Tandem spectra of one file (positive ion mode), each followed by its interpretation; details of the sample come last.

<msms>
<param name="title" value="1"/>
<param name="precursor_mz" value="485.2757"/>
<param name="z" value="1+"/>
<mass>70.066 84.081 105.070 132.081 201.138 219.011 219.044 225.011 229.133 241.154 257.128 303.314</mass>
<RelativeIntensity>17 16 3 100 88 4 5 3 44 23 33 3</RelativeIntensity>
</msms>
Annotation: Likely formula C26H36N4O5 ([M+H]+, ion C26H37N4O5+). Class: Carboxylic acids and derivatives. It comes off at 154 s.
Peaks:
  70.066: C4H8N+
  84.081: C5H10N+
  132.081: C9H10N+
  201.138: C13H17N2+
  229.133: C14H17N2O+
  241.154: C12H21N2O3+
  257.128: C15H17N2O2+

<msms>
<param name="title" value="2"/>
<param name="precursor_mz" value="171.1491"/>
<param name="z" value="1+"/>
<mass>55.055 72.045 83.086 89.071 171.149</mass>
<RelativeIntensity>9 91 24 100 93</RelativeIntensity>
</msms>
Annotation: Likely formula C9H18N2O ([M+H]+, ion C9H19N2O+). It comes off at 156 s.
Peaks:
  55.055: C4H7+
  72.045: C3H6NO+
  83.086: C6H11+
  89.071: C3H9N2O+
  171.149: C9H19N2O+ (precursor)
Chance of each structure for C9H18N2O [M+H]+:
  3-Cyclohexyl-1,1-dimethylurea, CN(C)C(=O)NC1CCCCC1: 0.28
  something else: 0.72

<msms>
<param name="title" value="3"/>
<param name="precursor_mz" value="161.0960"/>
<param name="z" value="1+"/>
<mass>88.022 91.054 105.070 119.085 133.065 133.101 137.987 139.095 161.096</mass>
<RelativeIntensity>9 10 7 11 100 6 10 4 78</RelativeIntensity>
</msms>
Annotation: Ion formula C11H13O+; adduct and structure open. It comes off at 156 s.
Peaks:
  91.054: C7H7+
  105.070: C8H9+
  119.085: C9H11+
  133.065: C9H9O+
  133.101: C10H13+
  161.096: C11H13O+ (precursor)

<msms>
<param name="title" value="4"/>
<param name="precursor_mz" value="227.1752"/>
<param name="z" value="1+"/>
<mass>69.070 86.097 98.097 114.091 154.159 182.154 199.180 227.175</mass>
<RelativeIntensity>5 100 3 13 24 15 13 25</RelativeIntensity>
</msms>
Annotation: Ion formula C12H23N2O2+; adduct and structure open. Class: Carboxylic acids and derivatives. It comes off at 158 s.
Peaks:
  69.070: C5H9+
  86.097: C5H12N+
  114.091: C6H12NO+
  154.159: C10H20N+
  182.154: C11H20NO+
  199.180: C11H23N2O+
  227.175: C12H23N2O2+ (precursor)

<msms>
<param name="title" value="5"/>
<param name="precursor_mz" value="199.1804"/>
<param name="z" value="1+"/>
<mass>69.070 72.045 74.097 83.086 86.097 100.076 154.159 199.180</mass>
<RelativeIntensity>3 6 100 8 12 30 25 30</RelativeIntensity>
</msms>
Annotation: Ion formula C11H23N2O+; adduct and structure open. May be an in-source fragment. It comes off at 158 s.
Peaks:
  72.045: C3H6NO+
  74.097: C4H12N+
  83.086: C6H11+
  86.097: C5H12N+
  100.076: C5H10NO+
  154.159: C10H20N+
  199.180: C11H23N2O+ (precursor)

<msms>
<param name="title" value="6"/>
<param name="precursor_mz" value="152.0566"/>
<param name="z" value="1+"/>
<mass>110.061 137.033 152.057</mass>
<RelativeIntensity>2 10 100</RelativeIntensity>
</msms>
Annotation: Ion formula C5H6N5O+; adduct and structure open. It comes off at 159 s.

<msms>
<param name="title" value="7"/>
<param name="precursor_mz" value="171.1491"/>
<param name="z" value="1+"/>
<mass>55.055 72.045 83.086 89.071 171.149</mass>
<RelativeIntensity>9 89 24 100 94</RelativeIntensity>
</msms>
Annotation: Likely formula C9H18N2O ([M+H]+, ion C9H19N2O+). It comes off at 161 s.
Peaks:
  55.055: C4H7+
  72.045: C3H6NO+
  83.086: C6H11+
  89.071: C3H9N2O+
  171.149: C9H19N2O+ (precursor)
Chance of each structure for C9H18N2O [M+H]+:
  3-Cyclohexyl-1,1-dimethylurea, CN(C)C(=O)NC1CCCCC1: 0.28
  something else: 0.72

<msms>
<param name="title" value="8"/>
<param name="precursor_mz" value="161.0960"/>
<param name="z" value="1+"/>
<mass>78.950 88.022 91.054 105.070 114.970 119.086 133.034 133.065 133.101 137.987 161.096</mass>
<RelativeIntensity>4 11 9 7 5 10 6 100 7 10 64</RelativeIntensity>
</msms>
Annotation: Ion formula C11H13O+; adduct and structure open. It comes off at 162 s.
Peaks:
  91.054: C7H7+
  105.070: C8H9+
  119.086: C9H11+
  133.065: C9H9O+
  133.101: C10H13+
  161.096: C11H13O+ (precursor)

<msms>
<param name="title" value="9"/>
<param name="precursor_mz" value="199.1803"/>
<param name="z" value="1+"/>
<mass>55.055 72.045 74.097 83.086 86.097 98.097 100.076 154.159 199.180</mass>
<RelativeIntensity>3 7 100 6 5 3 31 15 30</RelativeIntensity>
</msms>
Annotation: Ion formula C11H23N2O+; adduct and structure open. Class: Organic carbonic acids and derivatives. May be an in-source fragment. It comes off at 164 s.
Peaks:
  72.045: C3H6NO+
  74.097: C4H12N+
  83.086: C6H11+
  86.097: C5H12N+
  100.076: C5H10NO+
  154.159: C10H20N+
  199.180: C11H23N2O+ (precursor)

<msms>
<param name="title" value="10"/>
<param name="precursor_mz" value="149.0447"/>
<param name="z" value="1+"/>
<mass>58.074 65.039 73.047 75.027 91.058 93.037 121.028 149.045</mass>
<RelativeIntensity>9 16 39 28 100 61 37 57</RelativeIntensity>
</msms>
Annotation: No confident match or formula. It comes off at 165 s.

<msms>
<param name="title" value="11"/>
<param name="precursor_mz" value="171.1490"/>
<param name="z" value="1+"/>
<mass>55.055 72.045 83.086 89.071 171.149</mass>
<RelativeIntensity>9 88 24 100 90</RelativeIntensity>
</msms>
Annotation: Likely formula C9H18N2O ([M+H]+, ion C9H19N2O+). It comes off at 167 s.
Peaks:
  55.055: C4H7+
  72.045: C3H6NO+
  83.086: C6H11+
  89.071: C3H9N2O+
  171.149: C9H19N2O+ (precursor)
Chance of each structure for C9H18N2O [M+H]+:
  3-Cyclohexyl-1,1-dimethylurea, CN(C)C(=O)NC1CCCCC1: 0.28
  something else: 0.72

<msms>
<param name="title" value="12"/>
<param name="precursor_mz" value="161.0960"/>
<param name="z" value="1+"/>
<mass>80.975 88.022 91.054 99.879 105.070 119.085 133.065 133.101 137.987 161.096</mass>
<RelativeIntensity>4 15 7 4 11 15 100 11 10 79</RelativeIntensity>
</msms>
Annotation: Ion formula C11H13O+; adduct and structure open. It comes off at 167 s.
Peaks:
  91.054: C7H7+
  105.070: C8H9+
  119.085: C9H11+
  133.065: C9H9O+
  133.101: C10H13+
  161.096: C11H13O+ (precursor)
Chance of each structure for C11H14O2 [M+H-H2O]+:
  3-(4-ethylphenyl)propanoic Acid, CCc1ccc(CCC(=O)O)cc1: 0.12
  Ethyl 3-phenylpropionate, CCOC(=O)CCc1ccccc1: 0.06
  something else: 0.82

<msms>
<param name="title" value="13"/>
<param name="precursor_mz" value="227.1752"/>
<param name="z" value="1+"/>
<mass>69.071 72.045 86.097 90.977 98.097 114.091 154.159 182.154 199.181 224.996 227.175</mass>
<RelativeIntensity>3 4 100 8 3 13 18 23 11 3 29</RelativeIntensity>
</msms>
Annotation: Ion formula C12H23N2O2+; adduct and structure open. Class: Carboxylic acids and derivatives. It comes off at 169 s.
Peaks:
  86.097: C5H12N+
  114.091: C6H12NO+
  154.159: C10H20N+
  182.154: C11H20NO+
  199.181: C11H23N2O+
  227.175: C12H23N2O2+ (precursor)

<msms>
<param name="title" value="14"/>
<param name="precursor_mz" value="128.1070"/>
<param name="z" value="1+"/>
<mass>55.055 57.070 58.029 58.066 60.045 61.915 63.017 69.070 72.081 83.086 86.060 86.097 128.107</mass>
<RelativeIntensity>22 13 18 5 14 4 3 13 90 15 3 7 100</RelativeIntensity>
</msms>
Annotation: Ion formula C7H14NO+; adduct and structure open. It comes off at 171 s.
Peaks:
  55.055: C4H7+
  57.070: C4H9+
  58.029: C2H4NO+
  58.066: C3H8N+
  60.045: C2H6NO+
  69.070: C5H9+
  72.081: C4H10N+
  83.086: C6H11+
  86.097: C5H12N+
  128.107: C7H14NO+ (precursor)

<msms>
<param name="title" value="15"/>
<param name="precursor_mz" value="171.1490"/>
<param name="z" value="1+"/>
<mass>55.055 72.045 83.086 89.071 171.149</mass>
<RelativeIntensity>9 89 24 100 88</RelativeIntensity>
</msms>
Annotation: Likely formula C9H18N2O ([M+H]+, ion C9H19N2O+). It comes off at 172 s.
Peaks:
  55.055: C4H7+
  72.045: C3H6NO+
  83.086: C6H11+
  89.071: C3H9N2O+
  171.149: C9H19N2O+ (precursor)
Chance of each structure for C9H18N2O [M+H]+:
  3-Cyclohexyl-1,1-dimethylurea, CN(C)C(=O)NC1CCCCC1: 0.28
  something else: 0.72

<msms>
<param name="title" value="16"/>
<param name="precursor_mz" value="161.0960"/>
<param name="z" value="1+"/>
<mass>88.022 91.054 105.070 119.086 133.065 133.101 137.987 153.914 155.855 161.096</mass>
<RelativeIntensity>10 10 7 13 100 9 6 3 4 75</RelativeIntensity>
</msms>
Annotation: Ion formula C11H13O+; adduct and structure open. It comes off at 172 s.
Peaks:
  91.054: C7H7+
  105.070: C8H9+
  119.086: C9H11+
  133.065: C9H9O+
  133.101: C10H13+
  161.096: C11H13O+ (precursor)

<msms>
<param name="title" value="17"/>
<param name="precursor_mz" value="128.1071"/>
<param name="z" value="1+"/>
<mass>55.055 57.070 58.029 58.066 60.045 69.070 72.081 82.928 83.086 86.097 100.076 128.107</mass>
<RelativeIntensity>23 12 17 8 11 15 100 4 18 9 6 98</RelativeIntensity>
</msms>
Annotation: Ion formula C7H14NO+; adduct and structure open. It comes off at 177 s.
Peaks:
  55.055: C4H7+
  57.070: C4H9+
  58.029: C2H4NO+
  58.066: C3H8N+
  60.045: C2H6NO+
  69.070: C5H9+
  72.081: C4H10N+
  83.086: C6H11+
  86.097: C5H12N+
  100.076: C5H10NO+
  128.107: C7H14NO+ (precursor)

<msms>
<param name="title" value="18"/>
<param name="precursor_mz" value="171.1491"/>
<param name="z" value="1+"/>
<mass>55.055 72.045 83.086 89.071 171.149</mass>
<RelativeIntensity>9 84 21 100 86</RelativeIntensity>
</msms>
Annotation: Likely formula C9H18N2O ([M+H]+, ion C9H19N2O+). It comes off at 177 s.
Peaks:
  55.055: C4H7+
  72.045: C3H6NO+
  83.086: C6H11+
  89.071: C3H9N2O+
  171.149: C9H19N2O+ (precursor)
Chance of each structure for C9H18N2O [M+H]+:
  3-Cyclohexyl-1,1-dimethylurea, CN(C)C(=O)NC1CCCCC1: 0.28
  something else: 0.72

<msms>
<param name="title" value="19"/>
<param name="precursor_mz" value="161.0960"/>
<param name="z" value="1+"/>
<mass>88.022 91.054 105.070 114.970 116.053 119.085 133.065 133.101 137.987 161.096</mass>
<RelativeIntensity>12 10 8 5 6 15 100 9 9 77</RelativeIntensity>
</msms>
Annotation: Ion formula C11H13O+; adduct and structure open. It comes off at 177 s.
Peaks:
  91.054: C7H7+
  105.070: C8H9+
  119.085: C9H11+
  133.065: C9H9O+
  133.101: C10H13+
  161.096: C11H13O+ (precursor)
Chance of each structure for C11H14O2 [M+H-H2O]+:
  3-(4-ethylphenyl)propanoic Acid, CCc1ccc(CCC(=O)O)cc1: 0.12
  Ethyl 3-phenylpropionate, CCOC(=O)CCc1ccccc1: 0.06
  something else: 0.82

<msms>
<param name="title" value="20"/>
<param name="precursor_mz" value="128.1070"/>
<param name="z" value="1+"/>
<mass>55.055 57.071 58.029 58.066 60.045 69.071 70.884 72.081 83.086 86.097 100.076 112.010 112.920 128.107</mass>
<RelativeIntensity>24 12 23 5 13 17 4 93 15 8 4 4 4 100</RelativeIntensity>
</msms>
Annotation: Ion formula C7H14NO+; adduct and structure open. It comes off at 182 s.
Peaks:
  55.055: C4H7+
  57.071: C4H9+
  58.029: C2H4NO+
  58.066: C3H8N+
  60.045: C2H6NO+
  69.071: C5H9+
  72.081: C4H10N+
  83.086: C6H11+
  86.097: C5H12N+
  100.076: C5H10NO+
  128.107: C7H14NO+ (precursor)

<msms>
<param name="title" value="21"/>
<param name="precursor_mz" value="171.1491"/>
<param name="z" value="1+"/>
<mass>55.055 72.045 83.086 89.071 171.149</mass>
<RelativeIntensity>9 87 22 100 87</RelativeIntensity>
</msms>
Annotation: Likely formula C9H18N2O ([M+H]+, ion C9H19N2O+). It comes off at 183 s.
Peaks:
  55.055: C4H7+
  72.045: C3H6NO+
  83.086: C6H11+
  89.071: C3H9N2O+
  171.149: C9H19N2O+ (precursor)
Chance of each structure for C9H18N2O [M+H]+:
  3-Cyclohexyl-1,1-dimethylurea, CN(C)C(=O)NC1CCCCC1: 0.28
  something else: 0.72

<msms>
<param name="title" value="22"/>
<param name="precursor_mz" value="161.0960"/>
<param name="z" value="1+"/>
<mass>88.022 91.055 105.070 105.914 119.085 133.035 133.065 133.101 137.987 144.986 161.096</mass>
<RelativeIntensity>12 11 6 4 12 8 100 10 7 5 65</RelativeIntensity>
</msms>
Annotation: Ion formula C11H13O+; adduct and structure open. It comes off at 183 s.
Peaks:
  91.055: C7H7+
  105.070: C8H9+
  119.085: C9H11+
  133.065: C9H9O+
  133.101: C10H13+
  161.096: C11H13O+ (precursor)

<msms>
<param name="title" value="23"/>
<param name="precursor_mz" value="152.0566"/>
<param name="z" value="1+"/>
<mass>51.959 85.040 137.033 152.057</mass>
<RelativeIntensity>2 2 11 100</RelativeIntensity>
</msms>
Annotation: Ion formula C5H6N5O+; adduct and structure open. It comes off at 185 s.
Peaks:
  85.040: C3H5N2O+
  152.057: C5H6N5O+ (precursor)

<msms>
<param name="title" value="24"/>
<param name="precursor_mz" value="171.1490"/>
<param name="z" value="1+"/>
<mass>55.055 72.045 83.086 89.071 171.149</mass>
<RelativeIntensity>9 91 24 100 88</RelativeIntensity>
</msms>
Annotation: Likely formula C9H18N2O ([M+H]+, ion C9H19N2O+). It comes off at 188 s.
Peaks:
  55.055: C4H7+
  72.045: C3H6NO+
  83.086: C6H11+
  89.071: C3H9N2O+
  171.149: C9H19N2O+ (precursor)
Chance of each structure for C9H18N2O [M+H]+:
  3-Cyclohexyl-1,1-dimethylurea, CN(C)C(=O)NC1CCCCC1: 0.28
  something else: 0.72

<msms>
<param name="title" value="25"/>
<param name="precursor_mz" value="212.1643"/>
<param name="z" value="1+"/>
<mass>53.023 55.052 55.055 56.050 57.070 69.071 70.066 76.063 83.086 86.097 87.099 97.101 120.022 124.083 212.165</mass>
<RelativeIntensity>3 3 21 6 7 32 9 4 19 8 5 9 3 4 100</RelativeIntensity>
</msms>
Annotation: Ion formula C12H22NO2+; adduct and structure open. It comes off at 188 s.
Peaks:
  55.055: C4H7+
  56.050: C3H6N+
  57.070: C4H9+
  69.071: C5H9+
  70.066: C4H8N+
  83.086: C6H11+
  86.097: C5H12N+
  97.101: C7H13+
  212.165: C12H22NO2+ (precursor)

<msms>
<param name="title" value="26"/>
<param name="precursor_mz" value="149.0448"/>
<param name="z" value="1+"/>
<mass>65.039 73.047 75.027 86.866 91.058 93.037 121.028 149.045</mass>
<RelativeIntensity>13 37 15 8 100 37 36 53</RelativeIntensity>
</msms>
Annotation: Unassigned. It comes off at 192 s.

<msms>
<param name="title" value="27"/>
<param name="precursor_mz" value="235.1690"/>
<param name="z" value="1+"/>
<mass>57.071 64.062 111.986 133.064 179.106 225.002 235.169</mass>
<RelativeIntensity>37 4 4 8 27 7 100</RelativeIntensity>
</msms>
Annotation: Likely formula C15H22O2 ([M+H]+, ion C15H23O2+). It comes off at 192 s.
Peaks:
  57.071: C4H9+
  133.064: C9H9O+
  179.106: C11H15O2+
  235.169: C15H23O2+ (precursor)
Chance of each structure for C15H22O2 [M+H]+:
  3,5-Ditert-butyl-4-hydroxybenzaldehyde, CC(C)(C)c1cc(C=O)cc(C(C)(C)C)c1O: 0.35
  CCc1ccc(C(=O)OC(CC)C(C)C)cc1: 0.05
  something else: 0.60

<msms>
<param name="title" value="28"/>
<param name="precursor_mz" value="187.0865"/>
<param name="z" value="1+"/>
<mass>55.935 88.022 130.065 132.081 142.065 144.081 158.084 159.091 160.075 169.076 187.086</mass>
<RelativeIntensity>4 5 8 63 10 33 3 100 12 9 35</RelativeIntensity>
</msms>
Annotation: Likely formula C11H10N2O ([M+H]+, ion C11H11N2O+). It comes off at 193 s.
Peaks:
  130.065: C9H8N+
  132.081: C9H10N+
  142.065: C10H8N+
  144.081: C10H10N+
  159.091: C10H11N2+
  160.075: C10H10NO+
  169.076: C11H9N2+
  187.086: C11H11N2O+ (precursor)

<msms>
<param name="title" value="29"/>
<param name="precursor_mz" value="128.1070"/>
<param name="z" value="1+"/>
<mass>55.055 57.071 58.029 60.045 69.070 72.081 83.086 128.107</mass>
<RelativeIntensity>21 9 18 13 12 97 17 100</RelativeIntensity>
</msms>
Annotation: Ion formula C7H14NO+; adduct and structure open. It comes off at 193 s.
Peaks:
  55.055: C4H7+
  57.071: C4H9+
  58.029: C2H4NO+
  60.045: C2H6NO+
  69.070: C5H9+
  72.081: C4H10N+
  83.086: C6H11+
  128.107: C7H14NO+ (precursor)

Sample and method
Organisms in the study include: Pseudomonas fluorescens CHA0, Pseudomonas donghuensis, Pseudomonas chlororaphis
Acquired on: Q Exactive HF
Preparation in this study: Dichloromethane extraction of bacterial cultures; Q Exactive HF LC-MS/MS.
Extract: dichloromethane
Study: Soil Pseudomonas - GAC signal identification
